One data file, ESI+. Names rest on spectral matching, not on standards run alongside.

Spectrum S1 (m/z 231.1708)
57.0704 167 C4H9+ (loss of C7H14N2O3)
84.0809 999 C5H10N+ (loss of C6H13NO3)
85.0285 71 C4H5O2+ (loss of C7H18N2O)
85.0649 116 C5H9O+ (loss of C6H14N2O2)
86.0966 126 C5H12N+ (loss of C6H11NO3)
129.1022 915 C6H13N2O+ (loss of C5H10O2)
130.0862 397 C6H12NO2+ (loss of C5H11NO)
147.1128 289 C6H15N2O2+ (loss of C5H8O)
168.1382 111 C10H18NO+ (loss of CH5NO2)
231.1705 331 C11H23N2O3+ (precursor)
Assignment: C11H23N2O3+; most likely C11H22N2O3 as [M+H]+. No structure assigned. Likely class: Carboxylic acids and derivatives. (p = 0.98). RT = 33 s.
Ranked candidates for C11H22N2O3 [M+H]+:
  6-amino-2-(3-methylbutanoylamino)hexanoic acid, CC(C)CC(=O)NC(CCCCN)C(=O)O (12%)
  Lys-C5:0, CCCCC(=O)NC(CCCCN)C(=O)O (in silico) (12%)
  2-amino-6-(pentanoylamino)hexanoic acid, CCCCC(=O)NCCCCC(N)C(=O)O (in silico) (3%)
  none of these (73%)

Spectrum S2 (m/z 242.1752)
70.0654 134 C4H8N+ (loss of C9H16O3)
84.0809 343 C5H10N+ (loss of C8H14O3)
110.0710 97
114.0663 107
129.1019 380
192.1140 98
196.1696 999 C12H22NO+ (loss of CH2O2)
210.1244 148 C12H18O3+•
225.1598 134
242.1753 545 C13H24NO3+ (precursor)
Assignment: Ion formula C13H24NO3+; adduct and structure open. (p = 0.96). RT = 46 s

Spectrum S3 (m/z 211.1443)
70.0654 75 C4H8N+ (loss of C7H11NO2)
84.0809 270 C5H10N+ (loss of C6H9NO2)
120.0810 71 C8H10N+ (loss of C3H9NO2)
151.1228 85 C9H15N2+ (loss of C2H4O2)
152.0706 77 C8H10NO2+ (loss of C3H9N)
152.1304 110
165.1390 74 C10H17N2+ (loss of CH2O2)
181.1337 492 C10H17N2O+ (loss of CH2O)
193.1334 98 C11H17N2O+ (loss of H2O)
211.1442 999 C11H19N2O2+ (precursor)
Assignment: Ion formula C11H19N2O2+; adduct and structure open. (p = 0.92). RT = 34 s

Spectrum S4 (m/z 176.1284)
81.0701 172 C6H9+ (loss of C2H9NO3)
88.0393 197 C3H6NO2+ (loss of C5H12O)
95.0855 105 C7H11+ (loss of CH7NO3)
98.0965 583 C6H12N+ (loss of C2H6O3)
116.1070 999 C6H14NO+ (loss of C2H4O2)
123.0805 151 C8H11O+ (loss of 2 H2O + NH3)
130.0651 205
158.1176 302 C8H16NO2+ (loss of H2O)
160.0759 191
176.1278 152 C8H18NO3+ (precursor)
Assignment: C8H18NO3+; most likely C8H17NO3 as [M+H]+. No structure assigned. (p = 0.96). RT = 34 s.
Ranked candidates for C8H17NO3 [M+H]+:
  CCCCC(O)C(N)CC(=O)O (in silico) (5%)
  Statine, CC(C)CC(N)C(O)CC(=O)O (5%)
  none of these (90%)

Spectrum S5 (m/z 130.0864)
84.0445 108 C4H6NO+ (loss of C2H6O)
84.0809 999 C5H10N+ (loss of CH2O2)
85.0841 43
97.0076 108
120.0236 24
130.0862 356 C6H12NO2+ (precursor)
Assignment: C6H12NO2+; most likely C6H11NO2 as [M+H]+. No structure assigned. (p = 0.97). RT = 38 s.
Ranked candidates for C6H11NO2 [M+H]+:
  Pipecolic acid, O=C(O)C1CCCCN1 (14%)
  N-Methyl-L-proline, CN1CCCC1C(=O)O (4%)
  none of these (82%)

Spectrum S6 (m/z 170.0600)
67.0547 21
69.0703 19
112.1120 115
115.0542 128 C9H7+ (loss of C2HNO)
124.0757 28
124.1122 39
128.1070 23
142.0653 207 C10H8N+ (loss of CO)
152.1073 28
170.0601 999 C11H8NO+ (precursor)
Assignment: Ion formula C11H8NO+; adduct and structure open. (p = 0.97). RT = 52 s.
Ranked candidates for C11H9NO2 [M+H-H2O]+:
  Indoleacrylic acid, O=C(O)C=Cc1c[nH]c2ccccc12 (30%)
  3-amino-2-naphthoic acid, Nc1cc2ccccc2cc1C(=O)O (4%)
  none of these (66%)

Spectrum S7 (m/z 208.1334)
55.0547 77 C4H7+ (loss of C8H11NO2)
70.0654 104 C4H8N+ (loss of C8H10O2)
84.0809 306 C5H10N+ (loss of C7H8O2)
86.0965 73 C5H12N+ (loss of C7H6O2)
101.0598 107 C5H9O2+ (loss of C7H9N)
108.0807 421 C7H10N+ (loss of C5H8O2)
121.0648 999 C8H9O+ (loss of C4H9NO)
129.1023 65
149.0597 104 C9H9O2+ (loss of C3H9N)
208.1326 721 C12H18NO2+ (precursor)
Assignment: Ion formula C12H18NO2+; adduct and structure open. (p = 0.99). RT = 37 s

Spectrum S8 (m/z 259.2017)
72.0811 46 C4H10N+ (loss of C9H17NO3)
84.0808 999 C5H10N+ (loss of C8H17NO3)
85.0648 43 C5H9O+ (loss of C8H18N2O2)
86.0963 52 C5H12N+ (loss of C8H15NO3)
129.1023 57 C6H13N2O+ (loss of C7H14O2)
130.0862 488 C6H12NO2+ (loss of C7H15NO)
196.1325 53 C11H18NO2+ (loss of C2H9NO)
196.1694 195 C12H22NO+ (loss of CH5NO2)
242.1754 55 C13H24NO3+ (loss of NH3)
259.2019 359 C13H27N2O3+ (precursor)
Assignment: C13H27N2O3+; most likely C13H26N2O3 as [M+H]+. No structure assigned. (p = 0.97). RT = 66 s

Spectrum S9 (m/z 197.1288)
70.0655 89 C4H8N+ (loss of C6H9NO2)
84.0444 39 C4H6NO+ (loss of C6H11NO)
84.0810 219 C5H10N+ (loss of C5H7NO2)
86.0966 80 C5H12N+ (loss of C5H5NO2)
97.0761 62 C5H9N2+ (loss of C5H8O2)
137.1072 195 C8H13N2+ (loss of C2H4O2)
151.1238 79 C9H15N2+ (loss of CH2O2)
165.1104 40
179.1178 904 C10H15N2O+ (loss of H2O)
197.1284 999 C10H17N2O2+ (precursor)
Assignment: Ion formula C10H17N2O2+; adduct and structure open. (p = 1.00). RT = 41 s

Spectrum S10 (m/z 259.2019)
70.0656 35
72.0809 26
84.0809 999 C5H10N+ (loss of C8H17NO3)
86.0964 86 C5H12N+ (loss of C8H15NO3)
129.1019 128 C6H13N2O+ (loss of C7H14O2)
130.0863 506 C6H12NO2+ (loss of C7H15NO)
196.1698 130 C12H22NO+ (loss of CH5NO2)
241.1928 25
242.1747 45 C13H24NO3+ (loss of NH3)
259.2016 305 C13H27N2O3+ (precursor)
Assignment: C13H27N2O3+; most likely C13H26N2O3 as [M+H]+. No structure assigned. Likely class: Carboxylic acids and derivatives. (p = 0.96). RT = 43 s

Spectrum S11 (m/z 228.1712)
70.0654 106 C4H8N+ (loss of C7H14N2O2)
72.0811 172 C4H10N+ (loss of C7H12N2O2)
84.0809 654 C5H10N+ (loss of C6H12N2O2)
86.0965 160 C5H12N+ (loss of C6H10N2O2)
110.0714 157 C5H8N3+ (loss of C6H14O2)
115.0865 99 C5H11N2O+ (loss of C6H11NO)
129.1022 999 C6H13N2O+ (loss of C5H9NO)
156.0771 108 C6H10N3O2+ (loss of C5H12)
211.1439 95 C11H19N2O2+ (loss of NH3)
228.1699 233 C11H22N3O2+ (precursor)
Assignment: Ion formula C11H22N3O2+; adduct and structure open. (p = 0.98). RT = 41 s

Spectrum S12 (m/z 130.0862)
69.0701 28
71.9296 29
84.0445 62 C4H6NO+ (loss of C2H6O)
84.0809 999 C5H10N+ (loss of CH2O2)
95.0855 94
97.0076 195
107.9501 29
120.0234 44
125.9609 40
130.0862 373 C6H12NO2+ (precursor)
Assignment: C6H12NO2+; most likely C6H11NO2 as [M+H]+. No structure assigned. Likely class: Carboxylic acids and derivatives. (p = 0.96). RT = 61 s.
Ranked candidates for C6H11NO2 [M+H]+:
  Pipecolic acid, O=C(O)C1CCCCN1 (14%)
  N-Methyl-L-proline, CN1CCCC1C(=O)O (4%)
  none of these (82%)

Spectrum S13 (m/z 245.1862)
70.0654 812 C4H8N+ (loss of C8H17NO3)
72.0811 131 C4H10N+ (loss of C8H15NO3)
84.0809 352 C5H10N+ (loss of C7H15NO3)
116.0706 999 C5H10NO2+ (loss of C7H15NO)
129.1020 132 C6H13N2O+ (loss of C6H12O2)
130.0865 99 C6H12NO2+ (loss of C6H13NO)
182.1534 342 C11H20NO+ (loss of CH5NO2)
227.1754 306 C12H23N2O2+ (loss of H2O)
228.1586 107 C12H22NO3+ (loss of NH3)
245.1873 317 C12H25N2O3+ (precursor)
Assignment: Ion formula C12H25N2O3+; adduct and structure open. (p = 0.99). RT = 48 s

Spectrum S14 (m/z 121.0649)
53.0391 34 C4H5+ (loss of C4H4O)
79.0543 35 C6H7+ (loss of C2H2O)
91.0543 288 C7H7+ (loss of CH2O)
93.0699 490 C7H9+ (loss of CO)
95.0492 156 C6H7O+ (loss of C2H2)
103.0543 372 C8H7+ (loss of H2O)
104.0574 34
105.0700 125
116.9664 31
121.0649 999 C8H9O+ (precursor)
Assignment: Ion formula C8H9O+; adduct and structure open. Likely class: Benzene and substituted derivatives. (p = 1.00). RT = 40 s

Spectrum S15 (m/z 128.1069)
55.0547 176 C4H7+ (loss of C3H7NO)
56.0499 49 C3H6N+ (loss of C4H8O)
58.0655 60 C3H8N+ (loss of C4H6O)
69.0701 110 C5H9+ (loss of C2H5NO)
70.0654 91 C4H8N+ (loss of C3H6O)
82.0652 999 C5H8N+ (loss of C2H6O)
84.0808 505 C5H10N+ (loss of C2H4O)
86.0964 51 C5H12N+ (loss of C2H2O)
100.0757 63 C5H10NO+ (loss of C2H4)
128.1069 68 C7H14NO+ (precursor)
Assignment: Ion formula C7H14NO+; adduct and structure open. (p = 1.00). RT = 66 s

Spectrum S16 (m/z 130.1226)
67.0545 67 C5H7+ (loss of C2H9NO)
69.0702 78 C5H9+ (loss of C2H7NO)
71.0494 51 C4H7O+ (loss of C3H9N)
84.0445 57
84.0809 999 C5H10N+ (loss of C2H6O)
95.0855 229 C7H11+ (loss of H2O + NH3)
97.0076 152
120.0236 50
125.9611 61
130.1226 190 C7H16NO+ (precursor)
Assignment: Ion formula C7H16NO+; adduct and structure open. (p = 0.99). RT = 65 s

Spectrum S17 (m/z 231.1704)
72.0810 999 C4H10N+ (loss of C7H13NO3)
84.0809 840 C5H10N+ (loss of C6H13NO3)
84.9599 77
86.0965 590 C5H12N+ (loss of C6H11NO3)
116.0708 64 C5H10NO2+ (loss of C6H13NO)
129.1019 72 C6H13N2O+ (loss of C5H10O2)
130.0863 147 C6H12NO2+ (loss of C5H11NO)
168.1383 353 C10H18NO+ (loss of CH5NO2)
192.9111 78
231.1691 201 C11H23N2O3+ (precursor)
Assignment: Ion formula C11H23N2O3+; adduct and structure open. (p = 1.00). RT = 57 s

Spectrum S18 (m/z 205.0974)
84.0810 28
118.0650 85 C8H8N+ (loss of C3H5NO2)
132.0808 61 C9H10N+ (loss of C2H3NO2)
144.0807 137 C10H10N+ (loss of CH3NO2)
146.0600 817 C9H8NO+ (loss of C2H5NO)
159.0919 86 C10H11N2+ (loss of CH2O2)
170.0601 43 C11H8NO+ (loss of H2O + NH3)
188.0705 999 C11H10NO2+ (loss of NH3)
Assignment: Neutral formula C11H12N2O2 ([M+H]+); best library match Tryptophan, SMILES NC(Cc1c[nH]c2ccccc12)C(=O)O. Could also be O=C(O)CNCc1c[nH]c2ccccc12. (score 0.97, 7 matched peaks). RT = 49 s

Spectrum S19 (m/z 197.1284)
67.0544 70 C5H7+ (loss of C5H10N2O2)
70.0656 120 C4H8N+ (loss of C6H9NO2)
84.0809 630 C5H10N+ (loss of C5H7NO2)
86.0964 121 C5H12N+ (loss of C5H5NO2)
110.0708 88
130.0862 96 C6H12NO2+ (loss of C4H5N)
134.0963 720 C9H12N+ (loss of CH5NO2)
151.0764 73
179.1177 523 C10H15N2O+ (loss of H2O)
197.1279 999 C10H17N2O2+ (precursor)
Assignment: Ion formula C10H17N2O2+; adduct and structure open. (p = 0.98). RT = 64 s

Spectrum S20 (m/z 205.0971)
70.0736 60
77.9317 57
84.0810 102
118.0648 128 C8H8N+ (loss of C3H5NO2)
132.0810 85 C9H10N+ (loss of C2H3NO2)
144.0812 95 C10H10N+ (loss of CH3NO2)
146.0598 778 C9H8NO+ (loss of C2H5NO)
188.0702 999 C11H10NO2+ (loss of NH3)
205.0983 66 C11H13N2O2+ (precursor)
Assignment: Putatively Tryptophan (C11H12N2O2, [M+H]+): NC(Cc1c[nH]c2ccccc12)C(=O)O Alternative with the same formula: O=C(O)CNCc1c[nH]c2ccccc12. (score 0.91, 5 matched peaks). RT = 73 s

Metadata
Source given for the study: environmental samples
MS platform: Q Exactive
Method: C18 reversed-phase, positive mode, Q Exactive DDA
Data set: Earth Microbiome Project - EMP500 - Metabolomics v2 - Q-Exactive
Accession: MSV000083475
